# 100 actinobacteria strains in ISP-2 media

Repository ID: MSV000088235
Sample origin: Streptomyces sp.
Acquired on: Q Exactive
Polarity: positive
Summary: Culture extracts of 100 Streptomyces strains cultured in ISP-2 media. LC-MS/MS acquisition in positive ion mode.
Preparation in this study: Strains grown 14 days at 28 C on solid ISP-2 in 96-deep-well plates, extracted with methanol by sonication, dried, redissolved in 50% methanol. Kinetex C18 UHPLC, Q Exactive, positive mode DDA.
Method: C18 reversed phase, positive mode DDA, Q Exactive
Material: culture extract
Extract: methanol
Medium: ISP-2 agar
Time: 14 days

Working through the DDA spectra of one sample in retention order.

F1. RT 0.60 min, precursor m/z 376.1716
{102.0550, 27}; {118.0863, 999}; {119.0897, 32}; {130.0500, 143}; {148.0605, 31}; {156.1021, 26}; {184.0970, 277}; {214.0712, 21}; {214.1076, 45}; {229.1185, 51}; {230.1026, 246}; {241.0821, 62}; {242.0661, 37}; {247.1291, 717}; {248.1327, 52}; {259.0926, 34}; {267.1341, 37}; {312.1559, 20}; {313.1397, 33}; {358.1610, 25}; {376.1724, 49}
Likely formula C15H25N3O8 ([M+H]+, ion C15H26N3O8+). Likely class: Carboxylic acids and derivatives. (p = 0.97).
Fragment ions: 118.0863 = C5H12NO2+ | 130.0500 = C5H8NO3+ | 184.0970 = C9H14NO3+ | 214.1076 = C10H16NO4+ | 229.1185 = C10H17N2O4+ | 230.1026 = C10H16NO5+ | 241.0821 = C10H13N2O5+ | 247.1291 = C10H19N2O5+ | 376.1724 = precursor
Structure candidates for C15H25N3O8 [M+H]+, most likely first: CC(C)C(NC(=O)CCC(NC(=O)CCC(N)C(=O)O)C(=O)O)C(=O)O (in silico), p=0.13 | not listed, p=0.87

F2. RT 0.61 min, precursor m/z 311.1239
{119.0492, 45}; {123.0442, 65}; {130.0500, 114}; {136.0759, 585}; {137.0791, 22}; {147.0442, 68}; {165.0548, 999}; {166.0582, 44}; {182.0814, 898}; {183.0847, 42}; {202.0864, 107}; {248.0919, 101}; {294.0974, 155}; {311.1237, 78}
Glutamyltyrosine, C14H18N2O6, [M+H]+, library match (level 2). SMILES NC(CCC(O)=NC(Cc1ccc(O)cc1)C(=O)O)C(=O)O. Belongs to Organic acids and derivatives > Carboxylic acids and derivatives.
Fragment ions: 119.0492 = C8H7O+ | 123.0442 = C7H7O2+ | 130.0500 = C5H8NO3+ | 136.0759 = C8H10NO+ tyrosine immonium | 147.0442 = C9H7O2+ | 165.0548 = C9H9O3+ | 182.0814 = C9H12NO3+ | 202.0864 = C12H12NO2+ | 248.0919 = C13H14NO4+ (loss of CH5NO2) | 294.0974 = C14H16NO6+ (loss of NH3) | 311.1237 = precursor

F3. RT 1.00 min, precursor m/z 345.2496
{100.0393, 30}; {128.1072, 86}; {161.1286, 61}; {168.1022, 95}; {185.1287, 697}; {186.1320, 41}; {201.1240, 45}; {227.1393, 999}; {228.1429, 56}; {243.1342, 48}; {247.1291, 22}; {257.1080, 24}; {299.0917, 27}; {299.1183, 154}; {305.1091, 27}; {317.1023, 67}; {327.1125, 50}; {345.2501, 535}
Likely formula C16H32N4O4 ([M+H]+, ion C16H33N4O4+). (p = 0.95).
Fragment ions: 128.1072 = C7H14NO+ | 161.1286 = C7H17N2O2+ | 168.1022 = C9H14NO2+ | 185.1287 = C9H17N2O2+ | 201.1240 = C9H17N2O3+ | 227.1393 = C11H19N2O3+ | 243.1342 = C11H19N2O4+ | 345.2501 = precursor
Structure candidates for C16H32N4O4 [M+H]+, most likely first: CC(=O)NCCCCCNC(=O)CCC(=O)N(O)CCCCCN (in silico), p=0.19 | not listed, p=0.81

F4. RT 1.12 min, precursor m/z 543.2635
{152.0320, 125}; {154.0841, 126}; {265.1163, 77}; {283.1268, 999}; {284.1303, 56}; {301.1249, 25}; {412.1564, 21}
Composition C22H40N4NaO10+; not identified further. Likely class: Carboxylic acids and derivatives. (p = 0.99).
Fragment ions: 152.0320 = C5H7NNaO3+ | 154.0841 = C6H13NNaO2+ | 265.1163 = C11H18N2NaO4+ | 283.1268 = C11H20N2NaO5+

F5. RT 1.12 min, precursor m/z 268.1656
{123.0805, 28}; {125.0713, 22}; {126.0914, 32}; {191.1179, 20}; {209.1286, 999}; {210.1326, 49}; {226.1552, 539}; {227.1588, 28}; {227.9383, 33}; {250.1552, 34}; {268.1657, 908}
Likely formula C13H21N3O3 ([M+H]+, ion C13H22N3O3+). Likely class: Carboxylic acids and derivatives. (p = 0.94).
Fragment ions: 209.1286 = C11H17N2O2+ (loss of C2H5NO) | 226.1552 = C11H20N3O2+ (loss of C2H2O) | 268.1657 = precursor
Structure candidates for C13H21N3O3 [M+H]+, most likely first: CC(=O)NCCCCC1NC(=O)C2CCCN2C1=O (in silico), p=0.21 | not listed, p=0.79

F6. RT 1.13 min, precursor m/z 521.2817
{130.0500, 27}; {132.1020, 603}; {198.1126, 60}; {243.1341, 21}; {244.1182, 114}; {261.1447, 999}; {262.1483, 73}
Composition C22H41N4O10+; not identified further. Likely class: Carboxylic acids and derivatives. (p = 0.99).
Fragment ions: 132.1020 = C6H14NO2+ | 198.1126 = C10H16NO3+ | 244.1182 = C11H18NO5+ | 261.1447 = C11H21N2O5+

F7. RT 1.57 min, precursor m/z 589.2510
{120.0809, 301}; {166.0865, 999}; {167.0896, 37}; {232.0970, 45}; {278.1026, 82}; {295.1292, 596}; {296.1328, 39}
Composition C28H37N4O10+; not identified further. Likely class: Carboxylic acids and derivatives. (p = 1.00).
Fragment ions: 120.0809 = C8H10N+ | 166.0865 = C9H12NO2+ | 232.0970 = C13H14NO3+ | 278.1026 = C14H16NO5+ | 295.1292 = C14H19N2O5+

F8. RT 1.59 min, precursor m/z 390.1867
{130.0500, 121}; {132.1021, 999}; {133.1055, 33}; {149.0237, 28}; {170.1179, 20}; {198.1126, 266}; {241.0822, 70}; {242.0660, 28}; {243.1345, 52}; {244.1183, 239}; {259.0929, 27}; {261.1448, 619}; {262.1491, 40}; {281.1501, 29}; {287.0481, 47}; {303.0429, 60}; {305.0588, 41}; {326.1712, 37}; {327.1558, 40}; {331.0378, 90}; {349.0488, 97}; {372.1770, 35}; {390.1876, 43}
Likely formula C16H27N3O8 ([M+H]+, ion C16H28N3O8+). Likely class: Carboxylic acids and derivatives. (p = 0.98).
Fragment ions: 130.0500 = C5H8NO3+ | 132.1021 = C6H14NO2+ | 198.1126 = C10H16NO3+ | 241.0822 = C10H13N2O5+ | 243.1345 = C11H19N2O4+ | 244.1183 = C11H18NO5+ | 261.1448 = C11H21N2O5+ | 390.1876 = precursor

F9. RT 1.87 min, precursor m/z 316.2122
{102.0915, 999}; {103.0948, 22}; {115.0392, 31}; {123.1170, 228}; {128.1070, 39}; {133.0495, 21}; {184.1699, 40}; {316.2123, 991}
Likely formula C16H29NO5 ([M+H]+, ion C16H30NO5+). Likely class: Fatty Acyls. (p = 0.91).
Fragment ions: 102.0915 = C5H12NO+ | 123.1170 = C9H15+ | 184.1699 = C11H22NO+ | 316.2123 = precursor
Structure candidates for C16H29NO5 [M+H]+, most likely first: COC(=O)CCC(=O)OCCN1C(C)(C)CC(O)CC1(C)C, p=0.11 | CC1(C)CC(OC(=O)CCCC(=O)O)CC(C)(C)N1CCO (in silico), p=0.03 | COC(=O)CCC(=O)OC1CC(C)(C)N(CCO)C(C)(C)C1 (in silico), p=0.03 | not listed, p=0.83

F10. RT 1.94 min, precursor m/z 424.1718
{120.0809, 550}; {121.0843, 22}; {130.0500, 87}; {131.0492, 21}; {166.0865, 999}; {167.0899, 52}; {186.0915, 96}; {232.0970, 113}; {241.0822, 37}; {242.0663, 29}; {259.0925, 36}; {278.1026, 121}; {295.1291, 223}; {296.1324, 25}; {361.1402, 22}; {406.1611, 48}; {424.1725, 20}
Likely formula C19H25N3O8 ([M+H]+, ion C19H26N3O8+). Likely class: Carboxylic acids and derivatives. (p = 1.00).
Fragment ions: 120.0809 = C8H10N+ | 130.0500 = C5H8NO3+ | 166.0865 = C9H12NO2+ | 186.0915 = C12H12NO+ | 232.0970 = C13H14NO3+ | 278.1026 = C14H16NO5+ | 295.1291 = C14H19N2O5+ | 406.1611 = C19H24N3O7+ (loss of H2O) | 424.1725 = precursor
Structure candidates for C19H25N3O8 [M+H]+, most likely first: NC(CCC(=O)NC(CCC(=O)NC(Cc1ccccc1)C(=O)O)C(=O)O)C(=O)O (in silico), p=0.16 | NC(CCC(=O)NC(CCC(=O)O)C(=O)NC(Cc1ccccc1)C(=O)O)C(=O)O (in silico), p=0.03 | not listed, p=0.81

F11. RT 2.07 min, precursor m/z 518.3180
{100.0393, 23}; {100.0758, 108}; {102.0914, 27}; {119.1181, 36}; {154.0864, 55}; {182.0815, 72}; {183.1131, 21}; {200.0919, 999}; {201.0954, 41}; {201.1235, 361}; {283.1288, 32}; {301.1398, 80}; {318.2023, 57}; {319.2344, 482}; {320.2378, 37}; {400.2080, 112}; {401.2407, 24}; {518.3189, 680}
Likely formula C23H43N5O8 ([M+H]+, ion C23H44N5O8+). (p = 0.99).
Fragment ions: 100.0758 = C5H10NO+ | 154.0864 = C8H12NO2+ | 182.0815 = C9H12NO3+ | 200.0919 = C9H14NO4+ | 201.1235 = C9H17N2O3+ | 301.1398 = C13H21N2O6+ | 318.2023 = C14H28N3O5+ | 319.2344 = C14H31N4O4+ | 400.2080 = C18H30N3O7+ | 518.3189 = precursor
Structure candidates for C23H43N5O8 [M+H]+, most likely first: NCCCCCN(O)C(=O)CCC(=O)NCCCCCN(O)C(=O)CCC(=O)NCCCCC(=O)O (in silico), p=0.09 | CC(C)C(NC(=O)CCC(=O)N(O)CCCCCNC(=O)CCC(=O)N(O)CCCCCN)C(=O)O (in silico), p=0.08 | not listed, p=0.83

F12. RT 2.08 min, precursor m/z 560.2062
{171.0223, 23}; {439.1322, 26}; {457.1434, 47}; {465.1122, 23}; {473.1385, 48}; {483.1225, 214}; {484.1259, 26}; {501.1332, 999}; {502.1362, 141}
No annotation.

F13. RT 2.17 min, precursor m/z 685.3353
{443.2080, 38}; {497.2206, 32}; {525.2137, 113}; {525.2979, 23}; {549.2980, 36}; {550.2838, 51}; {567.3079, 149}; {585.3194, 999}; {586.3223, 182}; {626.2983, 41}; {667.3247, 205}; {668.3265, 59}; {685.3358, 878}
No confident match or formula.

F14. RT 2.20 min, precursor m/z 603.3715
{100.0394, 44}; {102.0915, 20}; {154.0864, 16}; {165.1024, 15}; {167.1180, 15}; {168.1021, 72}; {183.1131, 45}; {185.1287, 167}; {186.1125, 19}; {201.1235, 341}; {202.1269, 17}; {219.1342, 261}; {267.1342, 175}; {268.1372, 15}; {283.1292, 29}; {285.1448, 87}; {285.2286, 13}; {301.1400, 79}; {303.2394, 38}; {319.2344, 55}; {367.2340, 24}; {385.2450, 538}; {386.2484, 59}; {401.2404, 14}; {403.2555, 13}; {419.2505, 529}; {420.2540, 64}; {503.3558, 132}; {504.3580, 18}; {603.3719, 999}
Likely formula C27H50N6O9 ([M+H]+, ion C27H51N6O9+). (p = 0.99).
Fragment ions: 100.0394 = C4H6NO2+ | 168.1021 = C9H14NO2+ | 183.1131 = C9H15N2O2+ | 185.1287 = C9H17N2O2+ | 201.1235 = C9H17N2O3+ | 303.2394 = C14H31N4O3+ | 319.2344 = C14H31N4O4+ | 419.2505 = C18H35N4O7+ | 503.3558 = C23H47N6O6+ | 603.3719 = precursor
Structure candidates for C27H50N6O9 [M+H]+, most likely first: NCCCCCNC(=O)CCC(=O)N(O)CCCCCNC(=O)CCC(=O)N(O)CCCCCNC(=O)CCC(=O)O (in silico), p=0.12 | not listed, p=0.88

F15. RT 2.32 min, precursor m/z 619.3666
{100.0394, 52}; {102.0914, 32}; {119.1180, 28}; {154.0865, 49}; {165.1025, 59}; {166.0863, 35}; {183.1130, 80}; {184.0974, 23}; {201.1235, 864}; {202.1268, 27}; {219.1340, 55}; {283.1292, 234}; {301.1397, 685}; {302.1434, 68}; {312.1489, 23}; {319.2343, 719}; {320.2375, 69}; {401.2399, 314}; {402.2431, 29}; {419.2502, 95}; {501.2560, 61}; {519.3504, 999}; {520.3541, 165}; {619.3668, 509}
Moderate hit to Desferrioxamine G1, NCCCCCN(O)C(=O)CCC(=O)NCCCCCN(O)C(=O)CCC(=O)NCCCCCN(O)C(=O)CCC(=O)O; C27H50N6O10 as [M+H]+. The formula is firmer than the structure. Compound class: Fatty Acyls.
Fragment ions: 201.1235 = C9H17N2O3+ | 319.2343 = C14H31N4O4+ | 519.3504 = C23H47N6O7+ | 619.3668 = precursor

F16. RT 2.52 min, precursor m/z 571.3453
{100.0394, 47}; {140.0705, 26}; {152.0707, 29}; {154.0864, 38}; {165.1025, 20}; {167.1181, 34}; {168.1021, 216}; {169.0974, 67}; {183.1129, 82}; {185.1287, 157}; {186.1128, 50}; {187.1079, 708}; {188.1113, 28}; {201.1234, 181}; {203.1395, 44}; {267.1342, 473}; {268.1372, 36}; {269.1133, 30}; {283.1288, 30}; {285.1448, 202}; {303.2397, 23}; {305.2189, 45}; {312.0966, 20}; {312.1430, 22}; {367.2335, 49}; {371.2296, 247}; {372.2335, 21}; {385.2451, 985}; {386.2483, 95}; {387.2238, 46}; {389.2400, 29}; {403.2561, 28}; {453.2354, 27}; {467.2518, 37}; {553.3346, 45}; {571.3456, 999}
Likely formula C26H46N6O8 ([M+H]+, ion C26H47N6O8+). Likely class: Macrolactams. (p = 0.99).
Fragment ions: 100.0394 = C4H6NO2+ | 168.1021 = C9H14NO2+ | 169.0974 = C8H13N2O2+ | 183.1129 = C9H15N2O2+ | 185.1287 = C9H17N2O2+ | 186.1128 = C9H16NO3+ | 187.1079 = C8H15N2O3+ | 201.1234 = C9H17N2O3+ | 203.1395 = C9H19N2O3+ | 305.2189 = C13H29N4O4+ | 371.2296 = C17H31N4O5+ | 385.2451 = C18H33N4O5+ | 387.2238 = C17H31N4O6+ | 553.3346 = C26H45N6O7+ (loss of H2O) | 571.3456 = precursor

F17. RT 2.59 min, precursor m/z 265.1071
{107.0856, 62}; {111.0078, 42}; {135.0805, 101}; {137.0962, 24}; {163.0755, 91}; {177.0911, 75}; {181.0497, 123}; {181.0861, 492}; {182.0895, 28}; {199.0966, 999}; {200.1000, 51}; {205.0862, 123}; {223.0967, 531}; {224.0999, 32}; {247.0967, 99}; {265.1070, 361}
Composition C14H17O5+; not identified further. (p = 1.00).
Fragment ions: 107.0856 = C8H11+ | 111.0078 = C5H3O3+ | 135.0805 = C9H11O+ | 163.0755 = C10H11O2+ | 177.0911 = C11H13O2+ (loss of C3H4O3) | 181.0497 = C9H9O4+ (loss of C5H8O) | 181.0861 = C10H13O3+ (loss of C4H4O2) | 199.0966 = C10H15O4+ (loss of C4H2O) | 205.0862 = C12H13O3+ (loss of C2H4O2) | 223.0967 = C12H15O4+ (loss of C2H2O) | 247.0967 = C14H15O4+ (loss of H2O) | 265.1070 = precursor

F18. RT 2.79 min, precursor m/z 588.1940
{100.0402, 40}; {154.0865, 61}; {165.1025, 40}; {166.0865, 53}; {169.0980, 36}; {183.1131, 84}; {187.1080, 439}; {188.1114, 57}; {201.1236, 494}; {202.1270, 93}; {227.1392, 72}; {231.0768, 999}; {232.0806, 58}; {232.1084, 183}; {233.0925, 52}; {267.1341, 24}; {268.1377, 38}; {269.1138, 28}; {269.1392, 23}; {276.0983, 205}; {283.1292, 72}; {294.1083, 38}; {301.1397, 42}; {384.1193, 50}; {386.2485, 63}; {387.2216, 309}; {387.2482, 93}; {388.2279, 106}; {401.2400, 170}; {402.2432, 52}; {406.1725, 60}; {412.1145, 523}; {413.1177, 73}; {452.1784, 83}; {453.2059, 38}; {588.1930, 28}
Composition C26H30N5O11+; not identified further. Another ion of the same compound would help confirm this. (p = 0.91).
Fragment ions: 100.0402 = C4H6NO2+ | 154.0865 = C8H12NO2+ | 166.0865 = C9H12NO2+ | 183.1131 = C9H15N2O2+ | 187.1080 = C8H15N2O3+ | 201.1236 = C9H17N2O3+ | 227.1392 = C11H19N2O3+ | 231.0768 = C12H11N2O3+ | 232.1084 = C12H14N3O2+ | 233.0925 = C12H13N2O3+ | 276.0983 = C13H14N3O4+ | 283.1292 = C13H19N2O5+ | 301.1397 = C13H21N2O6+ | 384.1193 = C19H18N3O6+ | 412.1145 = C20H18N3O7+ | 452.1784 = C19H26N5O8+ | 588.1930 = precursor
